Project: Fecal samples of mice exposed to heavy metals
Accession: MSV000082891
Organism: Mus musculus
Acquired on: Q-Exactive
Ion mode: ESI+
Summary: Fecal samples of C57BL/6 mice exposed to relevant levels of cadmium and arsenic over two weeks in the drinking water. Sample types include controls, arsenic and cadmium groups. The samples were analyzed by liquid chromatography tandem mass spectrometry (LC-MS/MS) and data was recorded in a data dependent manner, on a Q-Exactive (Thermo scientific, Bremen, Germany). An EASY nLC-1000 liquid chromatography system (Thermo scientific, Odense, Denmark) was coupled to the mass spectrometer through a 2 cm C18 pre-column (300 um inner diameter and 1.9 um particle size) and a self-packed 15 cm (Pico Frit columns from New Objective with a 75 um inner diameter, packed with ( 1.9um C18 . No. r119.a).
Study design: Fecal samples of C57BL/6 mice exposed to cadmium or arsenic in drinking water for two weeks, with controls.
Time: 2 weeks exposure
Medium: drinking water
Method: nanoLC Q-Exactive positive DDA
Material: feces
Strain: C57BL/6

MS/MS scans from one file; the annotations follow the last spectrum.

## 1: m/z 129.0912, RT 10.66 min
1. 83.0863;100 = C6H11+ (loss of CH2O2)
2. 69.0708;76 = C5H9+ (loss of C2H4O2)
3. 55.0552;74 = C4H7+ (loss of C3H6O2)
4. 71.0500;68 = C4H7O+ (loss of C3H6O)
5. 111.0811;39 = C7H11O+ (loss of H2O)
6. 83.0499;19 = C5H7O+ (loss of C2H6O)
7. 111.0447;17
8. 129.0915;16 = C7H13O2+ (precursor)
9. 112.1126;13
10. 59.0501;12 = C3H7O+ (loss of C4H6O)
11. 84.0452;11
12. 93.0706;10 = C7H9+ (loss of 2 H2O)
13. 73.0656;9 = C4H9O+ (loss of C3H4O)
14. 84.0816;7
15. 55.0188;6 = C3H3O+ (loss of C4H10O)
16. 101.0604;6 = C5H9O2+ (loss of C2H4)
17. 72.0817;6
18. 57.0709;4 = C4H9+ (loss of C3H4O2)
19. 67.0552;4
20. 57.0344;4
21. 87.0812;4
22. 87.0449;3
## 2: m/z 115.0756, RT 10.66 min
1. 69.0708;100 = C5H9+ (loss of CH2O2)
2. 97.0655;40 = C6H9O+ (loss of H2O)
3. 115.0760;19 = C6H11O2+ (precursor)
4. 55.0553;17 = C4H7+ (loss of C2H4O2)
5. 73.0657;16 = C4H9O+ (loss of C2H2O)
6. 59.0502;9 = C3H7O+ (loss of C3H4O)
7. 57.0345;8
8. 70.0660;8
9. 97.0291;4
10. 69.0344;4 = C4H5O+ (loss of C2H6O)
11. 79.0551;4 = C6H7+ (loss of 2 H2O)
12. 93.0372;3
13. 87.0448;3 = C4H7O2+ (loss of C2H4)
14. 75.0269;3
15. 71.0500;2 = C4H7O+ (loss of C2H4O)
16. 73.0292;2
17. 75.0449;2
18. 55.0189;2
19. 67.0552;2 = C5H7+ (loss of CH4O2)
20. 70.0741;2
21. 71.0864;1
22. 53.0033;1 = C3HO+ (loss of C3H10O)
## 3: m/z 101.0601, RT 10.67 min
1. 83.0499;100 = C5H7O+ (loss of H2O)
2. 55.0552;95 = C4H7+ (loss of CH2O2)
3. 101.0604;38 = C5H9O2+ (precursor)
4. 59.0501;31 = C3H7O+ (loss of C2H2O)
5. 59.0614;7
6. 55.0189;2
7. 71.0739;2
8. 73.0658;2
9. 53.0396;2
10. 73.0295;2
11. 83.0705;1
12. 60.0455;1
13. 83.0137;1
14. 83.0863;1
15. 57.0583;1
16. 57.0345;1
## 4: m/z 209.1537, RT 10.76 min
1. 131.0859;100 = C10H11+ (loss of C3H10O2)
2. 149.0964;78 = C10H13O+ (loss of C3H8O)
3. 191.1069;52
4. 163.1120;41 = C11H15O+ (loss of C2H6O)
5. 145.1015;40 = C11H13+ (loss of C2H8O2)
6. 107.0861;39 = C8H11+ (loss of C5H10O2)
7. 121.1016;39 = C9H13+ (loss of C4H8O2)
8. 191.1434;31 = C13H19O+ (loss of H2O)
9. 153.0550;29
10. 121.0653;26 = C8H9O+ (loss of C5H12O)
11. 93.0705;21 = C7H9+ (loss of C6H12O2)
12. 147.1172;21 = C11H15+ (loss of C2H6O2)
13. 105.0705;20 = C8H9+ (loss of C5H12O2)
14. 209.1509;18
15. 71.0500;16 = C4H7O+ (loss of C9H14O)
16. 167.1071;15 = C10H15O2+ (loss of C3H6)
17. 173.1328;14 = C13H17+ (loss of 2 H2O)
18. 151.1121;14 = C10H15O+ (loss of C3H6O)
19. 119.0860;13 = C9H11+ (loss of C4H10O2)
20. 79.0550;13 = C6H7+ (loss of C7H14O2)
21. 69.0707;12 = C5H9+ (loss of C8H12O2)
22. 133.1015;11 = C10H13+ (loss of C3H8O2)
## 5: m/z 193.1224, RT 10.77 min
1. 133.1016;100 = C10H13+ (loss of C2H4O2)
2. 147.0639;20
3. 91.0549;16 = C7H7+ (loss of C5H10O2)
4. 193.1229;15 = C12H17O2+ (precursor)
5. 105.0705;11 = C8H9+ (loss of C4H8O2)
6. 147.1172;11 = C11H15+ (loss of CH2O2)
7. 175.1122;10 = C12H15O+ (loss of H2O)
8. 146.0605;10
9. 131.0860;8 = C10H11+ (loss of C2H6O2)
10. 119.0861;5 = C9H11+ (loss of C3H6O2)
11. 93.0706;3
12. 133.0636;3
13. 79.0551;2
14. 107.0862;2
15. 67.0551;2
16. 81.0707;2
17. 149.0965;2
18. 151.1123;2
19. 175.0594;2
20. 134.1049;2
21. 157.1016;1
22. 69.0708;1
## 6: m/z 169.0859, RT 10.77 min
1. 109.0653;100 = C7H9O+ (loss of C2H4O2)
2. 123.0809;58 = C8H11O+ (loss of CH2O2)
3. 81.0707;44 = C6H9+ (loss of C3H4O3)
4. 111.0446;43 = C6H7O2+ (loss of C3H6O)
5. 107.0861;40 = C8H11+ (loss of CH2O3)
6. 169.0865;38 = C9H13O3+ (precursor)
7. 127.0758;25 = C7H11O2+ (loss of C2H2O)
8. 123.1172;25
9. 95.0862;22 = C7H11+ (loss of C2H2O3)
10. 109.1018;19
11. 151.0758;17 = C9H11O2+ (loss of H2O)
12. 152.0709;16
13. 151.1121;14
14. 93.0705;14 = C7H9+ (loss of C2H4O3)
15. 133.1016;10
16. 95.0498;9 = C6H7O+ (loss of C3H6O2)
17. 79.0550;8 = C6H7+ (loss of C3H6O3)
18. 67.0551;8 = C5H7+ (loss of C4H6O3)
19. 105.0704;8 = C8H9+ (loss of CH2O2 + H2O)
20. 111.0811;7 = C7H11O+ (loss of C2H2O2)
21. 99.0810;7 = C6H11O+ (loss of C3H2O2)
22. 141.0912;6 = C8H13O2+ (loss of CO)
## 7: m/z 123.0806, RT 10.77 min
1. 123.0810;100 = C8H11O+ (precursor)
2. 95.0499;44 = C6H7O+ (loss of C2H4)
3. 79.0551;33 = C6H7+ (loss of C2H4O)
4. 81.0707;31 = C6H9+ (loss of C2H2O)
5. 67.0552;20 = C5H7+ (loss of C3H4O)
6. 95.0863;15 = C7H11+ (loss of CO)
7. 105.0342;5
8. 105.0453;4
9. 93.0708;3 = C7H9+ (loss of CH2O)
10. 77.0396;2 = C6H5+ (loss of C2H6O)
11. 79.0187;2 = C5H3O+ (loss of C3H8)
12. 55.0553;2 = C4H7+ (loss of C4H4O)
13. 72.0817;2
14. 53.0396;2 = C4H5+ (loss of C4H6O)
15. 86.9934;2
16. 96.0451;2
17. 105.0705;2
18. 94.0659;2
19. 65.0394;1
20. 100.0764;1
21. 108.0579;1
22. 81.0344;1
## 8: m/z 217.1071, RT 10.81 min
1. 173.0814;100 = C8H13O4+ (loss of C2H4O)
2. 155.0707;95 = C8H11O3+ (loss of C2H6O2)
3. 111.0446;76 = C6H7O2+ (loss of C4H10O3)
4. 217.1074;60 = C10H17O5+ (precursor)
5. 153.0914;23 = C9H13O2+ (loss of CH2O2 + H2O)
6. 125.0966;20 = C8H13O+ (loss of C2H4O4)
7. 89.0605;19 = C4H9O2+ (loss of C6H8O3)
8. 107.0862;18 = C8H11+ (loss of C2H6O5)
9. 97.1019;18 = C7H13+ (loss of C3H4O5)
10. 69.0708;17 = C5H9+ (loss of C5H8O5)
11. 101.0603;17 = C5H9O2+ (loss of C5H8O3)
12. 135.0809;17 = C9H11O+ (loss of CH6O4)
13. 129.0552;14 = C6H9O3+ (loss of C4H8O2)
14. 83.0499;14 = C5H7O+ (loss of C5H10O4)
15. 163.0758;13 = C10H11O2+ (loss of 3 H2O)
16. 111.1174;13 = C8H15+ (loss of C2H2O5)
17. 199.0969;13 = C10H15O4+ (loss of H2O)
18. 170.1182;12
19. 139.0757;11 = C8H11O2+ (loss of C2H6O3)
20. 55.0552;10 = C4H7+ (loss of C6H10O5)
21. 121.1017;9 = C9H13+ (loss of CH4O5)
22. 171.1198;9
## 9: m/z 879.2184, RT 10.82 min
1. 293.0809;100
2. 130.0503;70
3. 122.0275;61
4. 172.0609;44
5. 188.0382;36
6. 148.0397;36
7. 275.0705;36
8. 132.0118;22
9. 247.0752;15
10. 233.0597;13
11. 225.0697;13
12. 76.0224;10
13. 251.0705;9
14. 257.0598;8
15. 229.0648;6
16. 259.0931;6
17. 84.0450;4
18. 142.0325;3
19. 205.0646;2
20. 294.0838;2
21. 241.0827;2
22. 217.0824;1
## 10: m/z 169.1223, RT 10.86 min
1. 109.0654;100 = C7H9O+ (loss of C3H8O)
2. 123.0810;58 = C8H11O+ (loss of C2H6O)
3. 81.0707;52 = C6H9+ (loss of C4H8O2)
4. 111.0446;46 = C6H7O2+ (loss of C4H10)
5. 107.0862;36 = C8H11+ (loss of C2H6O2)
6. 109.1017;23 = C8H13+ (loss of C2H4O2)
7. 123.1173;20 = C9H15+ (loss of CH2O2)
8. 95.0863;20 = C7H11+ (loss of C3H6O2)
9. 151.0758;18
10. 151.1121;18 = C10H15O+ (loss of H2O)
11. 67.0552;16 = C5H7+ (loss of C5H10O2)
12. 127.0758;16 = C7H11O2+ (loss of C3H6)
13. 133.1016;15 = C10H13+ (loss of 2 H2O)
14. 85.0656;15 = C5H9O+ (loss of C5H8O)
15. 93.0706;13 = C7H9+ (loss of C3H8O2)
16. 71.0500;10 = C4H7O+ (loss of C6H10O)
17. 79.0550;9 = C6H7+ (loss of C4H10O2)
18. 105.0705;8 = C8H9+ (loss of C2H8O2)
19. 169.1225;8 = C10H17O2+ (precursor)
20. 91.0551;7 = C7H7+ (loss of C3H10O2)
21. 141.0916;6 = C8H13O2+ (loss of C2H4)
22. 95.0499;6 = C6H7O+ (loss of C4H10O)
## 11: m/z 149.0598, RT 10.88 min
1. 149.0602;100 = C9H9O2+ (precursor)
2. 121.0653;14 = C8H9O+ (loss of CO)
3. 107.0498;14 = C7H7O+ (loss of C2H2O)
4. 93.0706;13 = C7H9+ (loss of C2O2)
5. 121.1017;10
6. 107.0862;10
7. 81.0707;7
8. 73.0657;6
9. 131.0496;5 = C9H7O+ (loss of H2O)
10. 79.0550;4 = C6H7+ (loss of C3H2O2)
11. 105.0706;4 = C8H9+ (loss of CO2)
12. 91.0548;4 = C7H7+ (loss of C2H2O2)
13. 103.0550;4 = C8H7+ (loss of CH2O2)
14. 59.0502;4
15. 131.0859;4
16. 121.0287;3 = C7H5O2+ (loss of C2H4)
17. 68.9980;3 = C3HO2+ (loss of C6H8)
18. 95.0497;2 = C6H7O+ (loss of C3H2O)
19. 104.0534;2
20. 69.0709;2
21. 133.0319;2
22. 87.0451;2
## 12: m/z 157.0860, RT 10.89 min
1. 83.0863;100 = C6H11+ (loss of C2H2O3)
2. 55.0552;41 = C4H7+ (loss of C4H6O3)
3. 69.0707;35 = C5H9+ (loss of C3H4O3)
4. 111.0810;10 = C7H11O+ (loss of CH2O2)
5. 93.0706;7 = C7H9+ (loss of CH2O2 + H2O)
6. 97.0655;5 = C6H9O+ (loss of C2H4O2)
7. 55.0188;4 = C3H3O+ (loss of C5H10O2)
8. 87.0812;4
9. 67.0551;3
10. 139.0758;3
11. 95.0862;3
12. 97.1019;2
13. 139.1122;2
14. 84.0896;2
15. 79.0551;2
16. 121.1016;2
17. 121.0652;2
18. 81.0708;2
19. 157.0856;1 = C8H13O3+ (precursor)
20. 83.0499;1
21. 83.1081;1
22. 91.0550;1
## 13: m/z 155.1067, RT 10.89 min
1. 95.0862;100 = C7H11+ (loss of C2H4O2)
2. 109.1018;75 = C8H13+ (loss of CH2O2)
3. 67.0551;58 = C5H7+ (loss of C4H8O2)
4. 81.0707;57 = C6H9+ (loss of C3H6O2)
5. 97.0654;53 = C6H9O+ (loss of C3H6O)
6. 95.0499;38 = C6H7O+ (loss of C3H8O)
7. 109.0655;33 = C7H9O+ (loss of C2H6O)
8. 137.0965;26 = C9H13O+ (loss of H2O)
9. 91.0550;24 = C7H7+ (loss of C2H8O2)
10. 137.0602;20
11. 93.0706;20 = C7H9+ (loss of C2H6O2)
12. 155.1070;16 = C9H15O2+ (precursor)
13. 71.0500;15 = C4H7O+ (loss of C5H8O)
14. 79.0551;13 = C6H7+ (loss of C3H8O2)
15. 99.0447;11 = C5H7O2+ (loss of C4H8)
16. 85.0655;11 = C5H9O+ (loss of C4H6O)
17. 57.0345;10 = C3H5O+ (loss of C6H10O)
18. 113.0602;10 = C6H9O2+ (loss of C3H6)
19. 119.0861;7 = C9H11+ (loss of 2 H2O)
20. 69.0708;7 = C5H9+ (loss of C4H6O2)
21. 111.0447;6 = C6H7O2+ (loss of C3H8)
22. 111.0809;6 = C7H11O+ (loss of C2H4O)
## 14: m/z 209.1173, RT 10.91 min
1. 149.0602;100 = C9H9O2+ (loss of C3H8O)
2. 149.0966;53 = C10H13O+ (loss of C2H4O2)
3. 131.0860;50 = C10H11+ (loss of C2H6O3)
4. 109.0654;50 = C7H9O+ (loss of C5H8O2)
5. 107.0862;48 = C8H11+ (loss of C4H6O3)
6. 191.1436;48
7. 151.1122;38 = C10H15O+ (loss of C2H2O2)
8. 123.0810;36 = C8H11O+ (loss of C4H6O2)
9. 121.1017;33 = C9H13+ (loss of C3H4O3)
10. 153.0914;31 = C9H13O2+ (loss of C3H4O)
11. 95.0862;29 = C7H11+ (loss of C5H6O3)
12. 139.1122;28 = C9H15O+ (loss of C3H2O2)
13. 83.0499;26 = C5H7O+ (loss of C7H10O2)
14. 109.1018;25 = C8H13+ (loss of C4H4O3)
15. 133.1016;24 = C10H13+ (loss of C2H4O3)
16. 191.1073;24 = C12H15O2+ (loss of H2O)
17. 145.1016;23 = C11H13+ (loss of CH2O2 + H2O)
18. 173.1330;22
19. 93.0706;22 = C7H9+ (loss of C5H8O3)
20. 135.1172;20 = C10H15+ (loss of C2H2O3)
21. 191.0705;20
22. 209.1175;19 = C12H17O3+ (precursor)
## 15: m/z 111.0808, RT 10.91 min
1. 111.0811;100 = C7H11O+ (precursor)
2. 55.0553;48 = C4H7+ (loss of C3H4O)
3. 69.0708;43 = C5H9+ (loss of C2H2O)
4. 93.0706;32 = C7H9+ (loss of H2O)
5. 83.0500;31 = C5H7O+ (loss of C2H4)
6. 88.0050;21
7. 79.0187;16
8. 55.0189;16 = C3H3O+ (loss of C4H8)
9. 91.0551;15
10. 67.0552;12 = C5H7+ (loss of C2H4O)
11. 56.9658;10
12. 83.0864;8 = C6H11+ (loss of CO)
13. 95.0499;7 = C6H7O+ (loss of CH4)
14. 93.0342;6
15. 69.0344;6 = C4H5O+ (loss of C3H6)
16. 97.0101;6
17. 81.0708;5 = C6H9+ (loss of CH2O)
18. 65.0396;5 = C5H5+ (loss of C2H6O)
19. 105.0452;5
20. 83.0611;4
21. 70.0135;4
22. 89.0027;3
## 16: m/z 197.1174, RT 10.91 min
1. 123.0810;100 = C8H11O+ (loss of C3H6O2)
2. 139.0758;50 = C8H11O2+ (loss of C3H6O)
3. 137.0965;34 = C9H13O+ (loss of C2H4O2)
4. 133.1017;27 = C10H13+ (loss of CH2O2 + H2O)
5. 109.1018;27 = C8H13+ (loss of C3H4O3)
6. 179.1064;21
7. 95.0862;19 = C7H11+ (loss of C4H6O3)
8. 151.1122;19 = C10H15O+ (loss of CH2O2)
9. 179.0714;15
10. 119.0861;13 = C9H11+ (loss of C2H6O3)
11. 161.0966;12 = C11H13O+ (loss of 2 H2O)
12. 151.0759;11 = C9H11O2+ (loss of C2H6O)
13. 91.0549;10 = C7H7+ (loss of C4H10O3)
14. 137.0603;9 = C8H9O2+ (loss of C3H8O)
15. 97.0654;9 = C6H9O+ (loss of C5H8O2)
16. 109.0656;9 = C7H9O+ (loss of C4H8O2)
17. 107.0862;9 = C8H11+ (loss of C3H6O3)
18. 105.0706;8 = C8H9+ (loss of C3H8O3)
19. 93.0706;7 = C7H9+ (loss of C4H8O3)
20. 95.0499;7 = C6H7O+ (loss of C5H10O2)
21. 81.0707;6 = C6H9+ (loss of C5H8O3)
22. 141.0551;6 = C7H9O3+ (loss of C4H8)
## 17: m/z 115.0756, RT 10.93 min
1. 69.0708;100 = C5H9+ (loss of CH2O2)
2. 97.0655;32 = C6H9O+ (loss of H2O)
3. 115.0760;18 = C6H11O2+ (precursor)
4. 55.0553;15 = C4H7+ (loss of C2H4O2)
5. 73.0657;15 = C4H9O+ (loss of C2H2O)
6. 59.0501;9 = C3H7O+ (loss of C3H4O)
7. 70.0660;6
8. 57.0345;5 = C3H5O+ (loss of C3H6O)
9. 97.0291;4
10. 93.0374;3
11. 69.0344;3
12. 79.0550;3
13. 75.0270;3
14. 70.0741;2
15. 87.0448;2
16. 67.0552;2
17. 73.0293;2
18. 71.0501;2
19. 55.0188;2
20. 71.0866;1
21. 74.0472;1
22. 97.1017;1
## 18: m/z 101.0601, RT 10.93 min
1. 83.0499;100 = C5H7O+ (loss of H2O)
2. 55.0552;90 = C4H7+ (loss of CH2O2)
3. 101.0604;39 = C5H9O2+ (precursor)
4. 59.0501;30 = C3H7O+ (loss of C2H2O)
5. 53.0397;2
6. 55.0189;2
7. 73.0657;2
8. 83.0862;1
9. 83.0289;1
10. 57.0708;1
11. 83.0137;1
12. 57.0345;1
13. 60.0454;1
## 19: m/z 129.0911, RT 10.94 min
1. 69.0708;100 = C5H9+ (loss of C2H4O2)
2. 83.0863;77 = C6H11+ (loss of CH2O2)
3. 55.0552;52 = C4H7+ (loss of C3H6O2)
4. 111.0810;21 = C7H11O+ (loss of H2O)
5. 71.0500;16 = C4H7O+ (loss of C3H6O)
6. 83.0499;14 = C5H7O+ (loss of C2H6O)
7. 111.0446;12
8. 129.0915;12 = C7H13O2+ (precursor)
9. 59.0501;8 = C3H7O+ (loss of C4H6O)
10. 84.0452;7
11. 112.1127;7
12. 55.0188;6 = C3H3O+ (loss of C4H10O)
13. 87.0812;5 = C5H11O+ (loss of C2H2O)
14. 73.0656;5 = C4H9O+ (loss of C3H4O)
15. 93.0706;5 = C7H9+ (loss of 2 H2O)
16. 101.0604;5 = C5H9O2+ (loss of C2H4)
17. 57.0709;4
18. 111.1171;3
19. 87.0448;3
20. 67.0551;3
21. 84.0815;3
22. 69.0344;3
## 20: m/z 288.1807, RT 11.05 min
1. 270.1707;100 = C14H24NO4+ (loss of H2O)
2. 252.1601;69 = C14H22NO3+ (loss of 2 H2O)
3. 191.1073;35 = C12H15O2+ (loss of C2H11NO3)
4. 181.1228;30 = C11H17O2+ (loss of C3H9NO3)
5. 163.1122;22 = C11H15O+ (loss of C3H11NO4)
6. 227.1283;20 = C12H19O4+ (loss of C2H7NO)
7. 111.0446;17 = C6H7O2+ (loss of C8H19NO3)
8. 62.0610;14 = C2H8NO+
9. 209.1179;10 = C12H17O3+ (loss of C2H9NO2)
10. 109.1018;8 = C8H13+ (loss of C6H13NO5)
11. 153.1279;8 = C10H17O+ (loss of C4H9NO4)
12. 253.1438;7 = C14H21O4+ (loss of H2O + NH3)
13. 173.0967;6 = C12H13O+ (loss of C2H13NO4)
14. 107.0497;5 = C7H7O+ (loss of C7H19NO4)
15. 158.0817;5 = C7H12NO3+ (loss of C7H14O2)
16. 147.1173;4 = C11H15+ (loss of C3H11NO5)
17. 111.0811;4 = C7H11O+ (loss of C7H15NO4)
18. 229.0500;4
19. 224.1285;4
20. 145.1016;4
21. 67.0552;4
22. 135.1173;4
## 21: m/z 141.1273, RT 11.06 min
1. 81.0707;100 = C6H9+ (loss of C3H8O)
2. 67.0551;49 = C5H7+ (loss of C4H10O)
3. 95.0862;25 = C7H11+ (loss of C2H6O)
4. 55.0553;20 = C4H7+ (loss of C5H10O)
5. 123.1174;15 = C9H15+ (loss of H2O)
6. 79.0551;7 = C6H7+ (loss of C3H10O)
7. 123.0810;4
8. 85.0656;4 = C5H9O+ (loss of C4H8)
9. 97.1019;4
10. 69.0709;4
11. 95.0498;4
12. 99.0812;4
13. 57.0709;3
14. 71.0500;3
15. 83.0863;3
16. 82.0740;3
17. 57.0345;2
18. 97.0655;2
19. 141.1278;2 = C9H17O+ (precursor)
20. 99.0449;2
21. 59.0502;2
22. 65.0395;1
## 22: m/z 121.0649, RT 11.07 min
1. 121.0653;100 = C8H9O+ (precursor)
2. 93.0706;35 = C7H9+ (loss of CO)
3. 103.0549;25 = C8H7+ (loss of H2O)
4. 91.0550;21 = C7H7+ (loss of CH2O)
5. 95.0499;8 = C6H7O+ (loss of C2H2)
6. 77.0394;6 = C6H5+ (loss of C2H4O)
7. 105.0454;4
8. 94.0738;1
9. 79.0551;1
10. 53.0396;1
11. 55.0188;1
## 23: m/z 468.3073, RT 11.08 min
1. 468.3086;100 = C24H42N3O6+ (precursor)
2. 156.0772;54 = C6H10N3O2+
3. 110.0719;29 = C5H8N3+
4. 422.3029;26 = C23H40N3O4+ (loss of CH2O2)
5. 450.2988;5 = C24H40N3O5+ (loss of H2O)
6. 112.0875;4 = C5H10N3+
7. 424.3188;4 = C23H42N3O4+ (loss of CO2)
8. 184.0740;3
9. 84.0816;3 = C5H10N+
10. 277.2171;3 = C18H29O2+ (loss of C6H13N3O4)
11. 95.0611;3 = C5H7N2+
12. 295.2280;3 = C18H31O3+ (loss of C6H11N3O3)
13. 404.2931;2
14. 245.0479;2
15. 423.2969;2
16. 224.0381;2
17. 241.1057;2
18. 86.0972;2
19. 81.0707;2
20. 70.0661;2
21. 120.0816;1
22. 344.1745;1
## 24: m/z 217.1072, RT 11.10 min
1. 173.0813;100 = C8H13O4+ (loss of C2H4O)
2. 155.0706;82 = C8H11O3+ (loss of C2H6O2)
3. 217.1073;77 = C10H17O5+ (precursor)
4. 111.0446;62 = C6H7O2+ (loss of C4H10O3)
5. 89.0604;19 = C4H9O2+ (loss of C6H8O3)
6. 199.0968;16 = C10H15O4+ (loss of H2O)
7. 111.1174;16 = C8H15+ (loss of C2H2O5)
8. 153.0914;16 = C9H13O2+ (loss of CH2O2 + H2O)
9. 69.0708;14 = C5H9+ (loss of C5H8O5)
10. 181.0867;14 = C10H13O3+ (loss of 2 H2O)
11. 129.0551;14 = C6H9O3+ (loss of C4H8O2)
12. 101.0603;11 = C5H9O2+ (loss of C5H8O3)
13. 121.1017;11 = C9H13+ (loss of CH4O5)
14. 139.1121;9 = C9H15O+ (loss of CH2O4)
15. 125.0602;9 = C7H9O2+ (loss of C3H8O3)
16. 95.0862;9 = C7H11+ (loss of C3H6O5)
17. 93.0705;8 = C7H9+ (loss of C3H8O5)
18. 107.0861;8 = C8H11+ (loss of C2H6O5)
19. 83.0499;8 = C5H7O+ (loss of C5H10O4)
20. 135.0808;7 = C9H11O+ (loss of CH6O4)
21. 172.1337;7
22. 171.1169;6
## 25: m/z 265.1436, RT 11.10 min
1. 247.1336;100 = C15H19O3+ (loss of H2O)
2. 265.1445;98 = C15H21O4+ (precursor)
3. 229.1230;85 = C15H17O2+ (loss of 2 H2O)
4. 201.1281;64 = C14H17O+ (loss of CH2O2 + H2O)
5. 143.0860;58 = C11H11+ (loss of C4H10O4)
6. 157.1017;57 = C12H13+ (loss of C3H8O4)
7. 91.0550;54 = C7H7+ (loss of C8H14O4)
8. 175.0760;52
9. 105.0706;50 = C8H9+ (loss of C7H12O4)
10. 183.1175;49 = C14H15+ (loss of CH6O4)
11. 119.0861;49 = C9H11+ (loss of C6H10O4)
12. 95.0862;49 = C7H11+ (loss of C8H10O4)
13. 187.1124;45 = C13H15O+ (loss of C2H6O3)
14. 203.1074;45
15. 131.0860;41 = C10H11+ (loss of C5H10O4)
16. 107.0862;40 = C8H11+ (loss of C7H10O4)
17. 135.0446;40
18. 145.1016;39 = C11H13+ (loss of C4H8O4)
19. 159.1173;39 = C12H15+ (loss of C3H6O4)
20. 173.1330;37 = C13H17+ (loss of C2H4O4)
21. 135.0809;35
22. 129.0704;33 = C10H9+ (loss of C5H12O4)

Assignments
1 (129.0912): C7H13O2+; most likely C7H12O2 as [M+H]+. No structure assigned. (p = 0.90)
2 (115.0756): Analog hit: Mevalolactone | CC1(O)CCOC(=O)C1 | [M+H]+ | delta -15.9949 | -O. Likely C6H10O2, observed as [M+H]+. Suggests one oxygen fewer (a deoxy form). The scaffold is a hypothesis.
3 (101.0601): C5H9O2+; most likely C5H8O2 as [M+H]+. No structure assigned. Likely class: Lactones.
Structure candidates for C5H8O2 [M+H]+, most likely first: 5-valerolactone, O=C1CCCCO1 (0.47); pent-2-enoic acid, CCC=CC(=O)O (0.09); 4-ethyloxetan-2-one, CCC1CC(=O)O1 (0.05); something else (0.39)
4 (209.1537): The ion is C13H21O2+.
5 (193.1224): The ion is C12H17O2+.
6 (169.0859): The ion is C9H13O3+.
7 (123.0806): The ion is C8H11O+.
8 (217.1071): The ion is C10H17O5+. May be an in-source fragment. (p = 0.99)
9 (879.2184): Unknown.
10 (169.1223): The ion is C10H17O2+.
11 (149.0598): The ion is C9H9O2+. (p = 1.00)
12 (157.0860): The ion is C8H13O3+. May be an in-source fragment.
13 (155.1067): The ion is C9H15O2+.
14 (209.1173): The ion is C12H17O3+. (p = 0.99)
15 (111.0808): The ion is C7H11O+. May be an in-source fragment. (p = 0.99)
16 (197.1174): The ion is C11H17O3+. (p = 0.99)
17 (115.0756): C6H11O2+; most likely C6H10O2 as [M+H]+. No structure assigned. Likely class: Lactones. (p = 0.99)
18 (101.0601): C5H9O2+; most likely C5H8O2 as [M+H]+. No structure assigned. Likely class: Lactones.
Structure candidates for C5H8O2 [M+H]+, most likely first: 5-valerolactone, O=C1CCCCO1 (0.47); pent-2-enoic acid, CCC=CC(=O)O (0.09); 4-ethyloxetan-2-one, CCC1CC(=O)O1 (0.05); something else (0.39)
19 (129.0911): C7H13O2+; most likely C7H12O2 as [M+H]+. No structure assigned. (p = 0.90)
20 (288.1807): C14H26NO5+; most likely C14H25NO5 as [M+H]+. No structure assigned. (p = 0.96).
Structure candidates for C14H25NO5 [M+H]+, most likely first: O=C(O)CCCCCCCC(=O)CCC(=O)NCCO (0.31); something else (0.69)
21 (141.1273): The ion is C9H17O+. (p = 1.00)
22 (121.0649): The ion is C8H9O+.
23 (468.3073): C24H42N3O6+; most likely C24H41N3O6 as [M+H]+. No structure assigned.
24 (217.1072): The ion is C10H17O5+.
Structure candidates, most likely first: Lactone G (AA-DEG), O=C1CCCCC(=O)OCCOCCO1 as [M+H]+ (0.30); bis(2-hydroxyethyl) hexanedioate, O=C(CCCCC(=O)OCCO)OCCO as [M+H-H2O]+ (0.10); 6-[2-(2-hydroxyethoxy)ethoxy]-6-oxohexanoic acid, O=C(O)CCCCC(=O)OCCOCCO as [M+H-H2O]+ (0.09); something else (0.51)
25 (265.1436): Level 3: C15H22O5 | [M+H-H2O]+ | C1(C)(O)C(CCC(=O)O)C(C)CCC2C(=C)C(=O)OC21 or isomer
